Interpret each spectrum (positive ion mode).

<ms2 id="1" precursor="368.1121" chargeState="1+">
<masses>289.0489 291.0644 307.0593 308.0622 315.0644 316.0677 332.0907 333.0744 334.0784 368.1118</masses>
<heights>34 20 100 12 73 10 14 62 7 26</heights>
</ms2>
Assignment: Ion C20H18NO6+, likely [M+H]+ of C20H17NO6; structure open. Class: Naphthacenes. Estimated probability 0.96. Retention time: 158 s.
Annotated peaks: 368.1118 C20H18NO6+ precursor | 333.0744 C20H13O5+ (loss of H2O + NH3) | 332.0907 C20H14NO4+ (loss of 2 H2O) | 315.0644 C20H11O4+ (loss of 2 H2O + NH3) | 307.0593 C18H11O5+ (loss of C2H7NO) | 291.0644 C18H11O4+ (loss of C2H7NO2)
Possible structures for C20H17NO6 [M+H]+ (probability): 0.09 CC(O)C1(N)CC(=O)c2c(O)c3c(c(O)c2C1)C(=O)c1ccccc1C3=O (in silico) | 0.05 CC(=O)C1Cc2c(O)c3c(c(O)c2C(N)(O)C1)C(=O)c1ccccc1C3=O | 0.05 NCC(=O)C1Cc2c(O)c3c(c(O)c2C(O)C1)C(=O)c1ccccc1C3=O | 0.81 something else

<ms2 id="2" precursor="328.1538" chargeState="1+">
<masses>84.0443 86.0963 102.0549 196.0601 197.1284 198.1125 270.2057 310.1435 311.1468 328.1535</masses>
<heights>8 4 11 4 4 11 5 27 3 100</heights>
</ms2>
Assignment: The ion is C19H22NO4+. Estimated probability 0.97. Retention time: 183 s.
Annotated peaks: 328.1535 C19H22NO4+ precursor | 310.1435 C19H20NO3+ (loss of H2O) | 198.1125 C10H16NO3+ | 196.0601 C9H10NO4+ | 102.0549 C4H8NO2+ | 86.0963 C5H12N+ | 84.0443 C4H6NO+
Possible structures for C19H21NO4 [M+H]+ (probability): 0.12 Naloxone, C=CCN1CCC23c4c5ccc(O)c4OC2C(=O)CCC3(O)C1C5 | 0.88 something else

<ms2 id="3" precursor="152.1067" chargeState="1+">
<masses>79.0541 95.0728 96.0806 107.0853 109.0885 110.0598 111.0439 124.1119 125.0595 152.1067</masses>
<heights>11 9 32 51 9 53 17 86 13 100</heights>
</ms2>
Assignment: The ion is C9H14NO+. Estimated probability 1.00. Retention time: 166 s.
Annotated peaks: 152.1067 C9H14NO+ precursor | 124.1119 C8H14N+ (loss of CO) | 110.0598 C6H8NO+ (loss of C3H6) | 107.0853 C8H11+ (loss of CH3NO) | 96.0806 C6H10N+ (loss of C3H4O) | 79.0541 C6H7+ (loss of C3H7NO)

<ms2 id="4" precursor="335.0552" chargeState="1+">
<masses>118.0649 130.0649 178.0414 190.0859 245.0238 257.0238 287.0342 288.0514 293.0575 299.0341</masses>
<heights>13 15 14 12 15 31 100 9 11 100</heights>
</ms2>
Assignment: Ion C13H17Cl2N2O4+, likely [M+H]+ of C13H16Cl2N2O4; structure open. Class: Benzene and substituted derivatives. Estimated probability 0.97. Retention time: 101 s.
Annotated peaks: 299.0341 C13H13Cl2N2O2+ (loss of 2 H2O) | 293.0575 C12H17Cl2NO3+• | 287.0342 C12H13Cl2N2O2+ (loss of CH4O2) | 257.0238 C11H11Cl2N2O+ (loss of C2H6O3) | 245.0238 C10H11Cl2N2O+ (loss of C3H6O3) | 190.0859 C11H12NO2+ | 178.0414 C10H9ClN+ | 130.0649 C9H8N+ | 118.0649 C8H8N+
Possible structures for C13H16Cl2N2O4 [M+H]+ (probability): 0.44 CC(=O)Nc1ccc(C(O)C(CO)NC(=O)C(Cl)Cl)cc1 | 0.56 something else

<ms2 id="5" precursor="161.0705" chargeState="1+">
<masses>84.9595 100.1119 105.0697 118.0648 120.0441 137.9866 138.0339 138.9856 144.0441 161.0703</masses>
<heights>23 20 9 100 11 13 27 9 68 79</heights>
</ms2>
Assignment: Ion C9H9N2O+, likely [M+H]+ of C9H8N2O; structure open. Estimated probability 0.97. Retention time: 115 s.
Annotated peaks: 161.0703 C9H9N2O+ precursor | 144.0441 C9H6NO+ (loss of NH3) | 120.0441 C7H6NO+ (loss of C2H3N) | 118.0648 C8H8N+ (loss of HNCO) | 105.0697 C8H9+ (loss of CN2O)

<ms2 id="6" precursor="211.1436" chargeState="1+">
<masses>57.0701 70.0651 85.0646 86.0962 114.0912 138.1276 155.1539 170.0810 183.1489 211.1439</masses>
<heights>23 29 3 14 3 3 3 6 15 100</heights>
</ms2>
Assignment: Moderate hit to Cyclo(proline-leucine), CC(C)CC1N=C(O)C2CCCN2C1=O; C11H18N2O2 as [M+H]+. The formula is firmer than the structure. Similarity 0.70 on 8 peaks. Retention time: 156 s.
Annotated peaks: 211.1439 C11H19N2O2+ precursor | 183.1489 C10H19N2O+ (loss of CO) | 155.1539 C9H19N2+ (loss of C2O2) | 138.1276 C9H16N+ (loss of C2H3NO2) | 114.0912 C6H12NO+ (loss of C5H7NO) | 86.0962 C5H12N+ | 70.0651 C4H8N+

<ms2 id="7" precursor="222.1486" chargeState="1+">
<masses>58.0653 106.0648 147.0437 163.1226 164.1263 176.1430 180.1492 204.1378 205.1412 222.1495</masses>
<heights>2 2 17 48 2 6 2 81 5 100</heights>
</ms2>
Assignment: The ion is C13H20NO2+. Estimated probability 0.96. Retention time: 161 s.
Annotated peaks: 222.1495 C13H20NO2+ precursor | 204.1378 C13H18NO+ (loss of H2O) | 176.1430 C12H18N+ (loss of CH2O2)

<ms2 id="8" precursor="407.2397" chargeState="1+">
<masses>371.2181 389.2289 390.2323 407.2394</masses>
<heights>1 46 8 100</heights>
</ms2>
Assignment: Ion C21H36NaO6+, likely [M+Na]+ of C21H36O6; structure open. Estimated probability 0.99. Retention time: 209 s.
Annotated peaks: 407.2394 C21H36NaO6+ precursor | 389.2289 C21H34NaO5+ (loss of H2O)
Possible structures for C21H36O6 [M+Na]+ (probability): 0.15 dihydrostemphyloxin I, CCC(CO)C1C(C)(O)C(=O)C2CC(C)(O)CC(C)C2C1(C)C(=O)CCO | 0.04 Dihydrosarcostin, CC(O)C1(O)CCC2(O)C3(O)CCC4CC(O)CCC4(C)C3CC(O)C12C | 0.81 something else

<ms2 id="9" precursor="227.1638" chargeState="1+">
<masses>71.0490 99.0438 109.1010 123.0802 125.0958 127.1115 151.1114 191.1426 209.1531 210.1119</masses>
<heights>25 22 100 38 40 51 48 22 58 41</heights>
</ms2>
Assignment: The ion is C13H23O3+. Estimated probability 1.00. Retention time: 198 s.
Annotated peaks: 209.1531 C13H21O2+ (loss of H2O) | 191.1426 C13H19O+ (loss of 2 H2O) | 151.1114 C10H15O+ (loss of C3H8O2) | 127.1115 C8H15O+ | 125.0958 C8H13O+ | 123.0802 C8H11O+ | 109.1010 C8H13+ | 99.0438 C5H7O2+ | 71.0490 C4H7O+

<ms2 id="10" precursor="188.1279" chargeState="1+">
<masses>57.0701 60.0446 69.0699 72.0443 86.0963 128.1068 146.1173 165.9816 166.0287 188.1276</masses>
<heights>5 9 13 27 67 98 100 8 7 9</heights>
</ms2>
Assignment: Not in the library, but it fragments like N-(5-acetamidopentyl)acetamide (CC(=O)NCCCCCNC(C)=O) offset by +0.9840 = +O -HN. 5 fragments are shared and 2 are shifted. That gives C9H17NO3 ([M+H]+). Suggests NH replaced by O (such as amide to acid). The link is tentative. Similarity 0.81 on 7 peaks. Retention time: 158 s.
Annotated peaks: 188.1276 C9H18NO3+ precursor | 146.1173 C7H16NO2+ (loss of C2H2O) | 128.1068 C7H14NO+ (loss of C2H4O2) | 86.0963 C5H12N+ | 72.0443 C3H6NO+ | 69.0699 C5H9+ | 60.0446 C2H6NO+

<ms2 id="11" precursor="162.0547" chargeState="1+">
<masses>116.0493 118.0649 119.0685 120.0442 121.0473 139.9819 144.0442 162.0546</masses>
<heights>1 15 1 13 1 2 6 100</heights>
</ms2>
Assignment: The ion is C9H8NO2+. Estimated probability 1.00. Retention time: 187 s.
Annotated peaks: 162.0546 C9H8NO2+ precursor | 144.0442 C9H6NO+ (loss of H2O) | 120.0442 C7H6NO+ (loss of C2H2O) | 118.0649 C8H8N+ (loss of CO2)
Possible structures for C9H7NO2 [M+H]+ (probability): 0.30 Indole-3-carboxylic acid, O=C(O)c1c[nH]c2ccccc12 | 0.70 something else

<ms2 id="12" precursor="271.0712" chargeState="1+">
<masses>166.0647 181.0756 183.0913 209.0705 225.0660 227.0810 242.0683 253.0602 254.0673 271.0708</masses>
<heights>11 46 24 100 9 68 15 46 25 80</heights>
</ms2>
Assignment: Ion C14H11N2O4+, likely [M+H]+ of C14H10N2O4; structure open. Estimated probability 0.89. Retention time: 106 s.
Annotated peaks: 271.0708 C14H11N2O4+ precursor | 254.0673 C14H10N2O3+• | 253.0602 C14H9N2O3+ (loss of H2O) | 242.0683 C13H10N2O3+• | 227.0810 C13H11N2O2+ (loss of CO2) | 225.0660 C13H9N2O2+ (loss of CH2O2) | 209.0705 C13H9N2O+ (loss of CH2O3) | 183.0913 C12H11N2+ (loss of C2O4) | 181.0756 C12H9N2+ (loss of C2H2O4) | 166.0647 C12H8N+
Possible structures for C14H10N2O4 [M+H]+ (probability): 0.18 5,10-dihydrophenazine-2,7-dicarboxylic acid, O=C(O)c1ccc2c(c1)Nc1ccc(C(=O)O)cc1N2 | 0.12 5,5a-dihydrophenazine-1,6-dicarboxylic acid, O=C(O)C1=CC=CC2=Nc3c(cccc3C(=O)O)NC12 | 0.06 10H-phenazine-1,5-dicarboxylic acid, O=C(O)c1cccc2c1Nc1ccccc1N2C(=O)O | 0.03 1,10-phenanthroline-1,10-dicarboxylic acid, O=C(O)N1C=CC=c2ccc3c(c21)N(C(=O)O)C=CC=3 | 0.61 something else

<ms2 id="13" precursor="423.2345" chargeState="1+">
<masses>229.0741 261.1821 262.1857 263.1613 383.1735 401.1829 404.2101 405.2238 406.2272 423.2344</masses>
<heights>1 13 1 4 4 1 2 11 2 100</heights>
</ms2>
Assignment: Ion C21H36NaO7+, likely [M+Na]+ of C21H36O7; structure open. Estimated probability 0.94. Retention time: 219 s.
Annotated peaks: 423.2344 C21H36NaO7+ precursor | 405.2238 C21H34NaO6+ (loss of H2O) | 263.1613 C14H24NaO3+ | 261.1821 C15H26NaO2+

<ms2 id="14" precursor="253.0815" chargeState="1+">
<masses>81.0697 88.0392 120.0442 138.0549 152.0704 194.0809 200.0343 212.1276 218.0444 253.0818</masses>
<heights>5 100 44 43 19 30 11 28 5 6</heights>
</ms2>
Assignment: Ion C11H13N2O5+, likely [M+H]+ of C11H12N2O5; structure open. Estimated probability 1.00. Retention time: 55 s.
Annotated peaks: 253.0818 C11H13N2O5+ precursor | 218.0444 C11H8NO4+ (loss of H2O + NH3) | 200.0343 C11H6NO3+ (loss of 2 H2O + NH3) | 194.0809 C10H12NO3+ (loss of CHNO2) | 152.0704 C8H10NO2+ | 138.0549 C7H8NO2+ | 120.0442 C7H6NO+ | 88.0392 C3H6NO2+ | 81.0697 C6H9+
Possible structures for C11H12N2O5 [M+H]+ (probability): 0.44 2-[(2-amino-3-carboxypropanoyl)amino]benzoic acid, NC(CC(=O)O)C(=O)Nc1ccccc1C(=O)O | 0.56 something else

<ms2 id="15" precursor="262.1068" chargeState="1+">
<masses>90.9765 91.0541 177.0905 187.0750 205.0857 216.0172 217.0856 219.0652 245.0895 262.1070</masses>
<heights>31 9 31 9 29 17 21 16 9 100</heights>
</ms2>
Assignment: The ion is C14H16NO4+. This ion alone may not settle the call. Estimated probability 0.92. Retention time: 95 s.
Annotated peaks: 262.1070 C14H16NO4+ precursor | 219.0652 C12H11O4+ (loss of C2H5N) | 217.0856 C13H13O3+ (loss of CH3NO) | 205.0857 C12H13O3+ (loss of C2H3NO) | 187.0750 C12H11O2+ (loss of C2H5NO2) | 177.0905 C11H13O2+ (loss of C3H3NO2) | 91.0541 C7H7+

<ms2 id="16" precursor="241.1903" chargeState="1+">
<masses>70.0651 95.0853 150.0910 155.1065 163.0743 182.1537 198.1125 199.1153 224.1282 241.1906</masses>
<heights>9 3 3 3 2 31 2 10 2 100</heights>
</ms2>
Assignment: The ion is C13H25N2O2+. Estimated probability 0.90. Retention time: 204 s.
Annotated peaks: 241.1906 C13H25N2O2+ precursor | 182.1537 C11H20NO+ (loss of C2H5NO) | 155.1065 C9H15O2+ (loss of C4H10N2) | 95.0853 C7H11+ | 70.0651 C4H8N+

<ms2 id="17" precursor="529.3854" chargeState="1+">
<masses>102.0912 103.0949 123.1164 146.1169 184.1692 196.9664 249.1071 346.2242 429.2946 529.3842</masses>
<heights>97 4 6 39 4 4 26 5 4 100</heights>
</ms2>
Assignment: Ion C28H53N2O7+, likely [M+H]+ of C28H52N2O7; structure open. Estimated probability 0.91. Retention time: 146 s.
Annotated peaks: 529.3842 C28H53N2O7+ precursor | 429.2946 C22H41N2O6+ | 249.1071 C9H17N2O6+ | 184.1692 C11H22NO+ | 146.1169 C7H16NO2+ | 123.1164 C9H15+ | 102.0912 C5H12NO+

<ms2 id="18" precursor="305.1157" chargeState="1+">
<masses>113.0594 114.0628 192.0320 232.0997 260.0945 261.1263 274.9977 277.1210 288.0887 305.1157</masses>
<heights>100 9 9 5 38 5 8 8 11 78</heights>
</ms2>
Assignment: Ion C12H21N2O5S+, likely [M+H]+ of C12H20N2O5S; structure open. Estimated probability 0.78. Retention time: 120 s.
Annotated peaks: 305.1157 C12H21N2O5S+ precursor | 288.0887 C12H18NO5S+ (loss of NH3) | 277.1210 C11H21N2O4S+ (loss of CO) | 261.1263 C11H21N2O3S+ (loss of CO2) | 260.0945 C11H18NO4S+ (loss of CH3NO) | 232.0997 C10H18NO3S+ (loss of C2H3NO2) | 192.0320 C6H10NO4S+ | 113.0594 C6H9O2+

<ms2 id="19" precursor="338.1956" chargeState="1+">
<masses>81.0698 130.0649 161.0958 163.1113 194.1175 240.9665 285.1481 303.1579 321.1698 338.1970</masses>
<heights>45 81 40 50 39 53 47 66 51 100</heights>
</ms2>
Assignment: The ion is C18H28NO5+. Estimated probability 1.00. Retention time: 228 s.
Annotated peaks: 338.1970 C18H28NO5+ precursor | 321.1698 C18H25O5+ (loss of NH3) | 303.1579 C18H23O4+ (loss of H2O + NH3) | 285.1481 C18H21O3+ (loss of 2 H2O + NH3) | 194.1175 C11H16NO2+ | 163.1113 C11H15O+ | 161.0958 C11H13O+ | 81.0698 C6H9+

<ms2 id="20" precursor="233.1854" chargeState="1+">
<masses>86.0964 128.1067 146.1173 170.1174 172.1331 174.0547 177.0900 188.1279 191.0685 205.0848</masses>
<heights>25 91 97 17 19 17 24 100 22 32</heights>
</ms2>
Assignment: The ion is C11H25N2O3+. Estimated probability 0.97. Retention time: 161 s.
Annotated peaks: 188.1279 C9H18NO3+ (loss of C2H7N) | 172.1331 C9H18NO2+ (loss of C2H7NO) | 170.1174 C9H16NO2+ (loss of C2H9NO) | 146.1173 C7H16NO2+ (loss of C4H9NO) | 128.1067 C7H14NO+ | 86.0964 C5H12N+
Possible structures for C11H21NO3 [M+NH4]+ (probability): 0.18 7-(butanoylamino)heptanoic acid, CCCC(=O)NCCCCCCC(=O)O | 0.82 something else

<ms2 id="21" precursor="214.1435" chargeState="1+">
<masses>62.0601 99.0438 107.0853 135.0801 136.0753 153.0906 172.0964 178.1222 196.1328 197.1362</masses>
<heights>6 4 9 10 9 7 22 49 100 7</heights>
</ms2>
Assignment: Ion C11H20NO3+, likely [M+H]+ of C11H19NO3; structure open. Estimated probability 0.89. Retention time: 217 s.
Annotated peaks: 196.1328 C11H18NO2+ (loss of H2O) | 178.1222 C11H16NO+ (loss of 2 H2O) | 172.0964 C8H14NO3+ (loss of C3H6) | 153.0906 C9H13O2+ (loss of C2H7NO) | 136.0753 C8H10NO+ (loss of C3H10O2) | 135.0801 C9H11O+ (loss of C2H9NO2) | 107.0853 C8H11+ | 99.0438 C5H7O2+ | 62.0601 C2H8NO+

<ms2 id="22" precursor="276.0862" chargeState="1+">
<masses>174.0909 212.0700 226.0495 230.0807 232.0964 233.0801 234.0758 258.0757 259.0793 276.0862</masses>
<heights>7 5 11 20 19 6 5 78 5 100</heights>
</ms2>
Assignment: The ion is C14H14NO5+. Estimated probability 0.99. Retention time: 195 s.
Annotated peaks: 276.0862 C14H14NO5+ precursor | 258.0757 C14H12NO4+ (loss of H2O) | 234.0758 C12H12NO4+ (loss of C2H2O) | 233.0801 C13H13O4+ (loss of HNCO) | 232.0964 C13H14NO3+ (loss of CO2) | 230.0807 C13H12NO3+ (loss of CH2O2) | 226.0495 C13H8NO3+ (loss of CH6O2) | 212.0700 C13H10NO2+ (loss of CH2O2 + H2O) | 174.0909 C11H12NO+

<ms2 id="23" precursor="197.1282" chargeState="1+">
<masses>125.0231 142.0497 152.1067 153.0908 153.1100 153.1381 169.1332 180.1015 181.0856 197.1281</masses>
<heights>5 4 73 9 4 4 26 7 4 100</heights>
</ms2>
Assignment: The ion is C10H17N2O2+. Estimated probability 1.00. Retention time: 178 s.
Annotated peaks: 197.1281 C10H17N2O2+ precursor | 180.1015 C10H14NO2+ (loss of NH3) | 169.1332 C9H17N2O+ (loss of CO) | 153.1381 C9H17N2+ (loss of CO2) | 153.0908 C9H13O2+ (loss of CH4N2) | 152.1067 C9H14NO+ (loss of CH3NO)

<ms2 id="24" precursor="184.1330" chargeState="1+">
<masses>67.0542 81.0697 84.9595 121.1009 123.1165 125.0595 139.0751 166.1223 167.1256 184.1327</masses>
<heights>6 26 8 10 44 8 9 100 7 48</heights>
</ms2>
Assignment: The ion is C10H18NO2+. Estimated probability 1.00. Retention time: 157 s.
Annotated peaks: 184.1327 C10H18NO2+ precursor | 166.1223 C10H16NO+ (loss of H2O) | 139.0751 C8H11O2+ (loss of C2H7N) | 125.0595 C7H9O2+ (loss of C3H9N) | 123.1165 C9H15+ (loss of CH3NO2) | 81.0697 C6H9+ | 67.0542 C5H7+

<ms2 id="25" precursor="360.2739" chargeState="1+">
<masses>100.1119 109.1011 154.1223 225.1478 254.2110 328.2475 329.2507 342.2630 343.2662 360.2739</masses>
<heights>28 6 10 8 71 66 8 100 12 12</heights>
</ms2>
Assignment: Ion C19H38NO5+, likely [M+H]+ of C19H37NO5; structure open. Estimated probability 0.93. Retention time: 213 s.
Annotated peaks: 360.2739 C19H38NO5+ precursor | 342.2630 C19H36NO4+ (loss of H2O) | 328.2475 C18H34NO4+ (loss of CH4O) | 254.2110 C15H28NO2+ | 154.1223 C9H16NO+ | 109.1011 C8H13+ | 100.1119 C6H14N+

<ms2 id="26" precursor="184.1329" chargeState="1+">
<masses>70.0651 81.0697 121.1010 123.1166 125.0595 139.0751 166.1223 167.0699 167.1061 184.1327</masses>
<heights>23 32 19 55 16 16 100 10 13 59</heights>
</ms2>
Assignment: The ion is C10H18NO2+. Estimated probability 1.00. Retention time: 178 s.
Annotated peaks: 184.1327 C10H18NO2+ precursor | 167.1061 C10H15O2+ (loss of NH3) | 166.1223 C10H16NO+ (loss of H2O) | 139.0751 C8H11O2+ (loss of C2H7N) | 125.0595 C7H9O2+ (loss of C3H9N) | 123.1166 C9H15+ (loss of CH3NO2) | 81.0697 C6H9+ | 70.0651 C4H8N+

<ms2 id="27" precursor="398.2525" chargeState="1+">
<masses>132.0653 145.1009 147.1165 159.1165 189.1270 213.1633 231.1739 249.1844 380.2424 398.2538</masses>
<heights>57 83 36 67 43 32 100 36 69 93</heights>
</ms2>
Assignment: The ion is C21H36NO6+. Estimated probability 0.93. Retention time: 207 s.
Annotated peaks: 398.2538 C21H36NO6+ precursor | 380.2424 C21H34NO5+ (loss of H2O) | 249.1844 C16H25O2+ | 231.1739 C16H23O+ | 213.1633 C16H21+ | 189.1270 C13H17O+ | 159.1165 C12H15+ | 147.1165 C11H15+ | 145.1009 C11H13+ | 132.0653 C5H10NO3+

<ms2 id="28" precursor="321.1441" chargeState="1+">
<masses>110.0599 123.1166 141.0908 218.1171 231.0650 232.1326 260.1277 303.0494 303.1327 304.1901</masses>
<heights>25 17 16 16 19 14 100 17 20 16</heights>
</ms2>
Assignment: Ion C16H21N2O5+, likely [M+H]+ of C16H20N2O5; structure open. Estimated probability 0.77. Retention time: 210 s.
Annotated peaks: 303.1327 C16H19N2O4+ (loss of H2O) | 260.1277 C15H18NO3+ (loss of CH3NO2) | 232.1326 C14H18NO2+ (loss of C2H3NO3) | 231.0650 C13H11O4+ (loss of C3H10N2O) | 218.1171 C13H16NO2+ | 141.0908 C8H13O2+ | 123.1166 C9H15+ | 110.0599 C6H8NO+

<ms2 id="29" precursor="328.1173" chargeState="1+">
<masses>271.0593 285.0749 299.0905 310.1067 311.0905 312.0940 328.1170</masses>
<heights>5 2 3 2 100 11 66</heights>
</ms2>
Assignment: The ion is C18H18NO5+. Estimated probability 1.00. Retention time: 223 s.
Annotated peaks: 328.1170 C18H18NO5+ precursor | 311.0905 C18H15O5+ (loss of NH3) | 271.0593 C15H11O5+ (loss of C3H7N)

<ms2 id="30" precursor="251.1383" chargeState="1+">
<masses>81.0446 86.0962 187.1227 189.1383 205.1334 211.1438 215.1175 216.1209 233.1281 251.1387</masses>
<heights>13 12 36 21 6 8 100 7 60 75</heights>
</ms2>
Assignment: Ion C13H19N2O3+, likely [M+H]+ of C13H18N2O3; structure open. Estimated probability 0.83. Retention time: 166 s.
Annotated peaks: 251.1387 C13H19N2O3+ precursor | 233.1281 C13H17N2O2+ (loss of H2O) | 215.1175 C13H15N2O+ (loss of 2 H2O) | 205.1334 C12H17N2O+ (loss of CH2O2) | 189.1383 C12H17N2+ (loss of CH2O3) | 187.1227 C12H15N2+ (loss of CH2O2 + H2O) | 86.0962 C5H12N+ | 81.0446 C4H5N2+

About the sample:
Source: Alternaria
Instrument: Q Exactive
Study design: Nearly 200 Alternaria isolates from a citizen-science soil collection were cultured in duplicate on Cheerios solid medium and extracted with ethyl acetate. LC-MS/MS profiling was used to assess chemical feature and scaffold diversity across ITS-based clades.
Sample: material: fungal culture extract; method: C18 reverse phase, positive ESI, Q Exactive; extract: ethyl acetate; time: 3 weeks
Title: Chemical and Genetic Fungal Diversity
Accession: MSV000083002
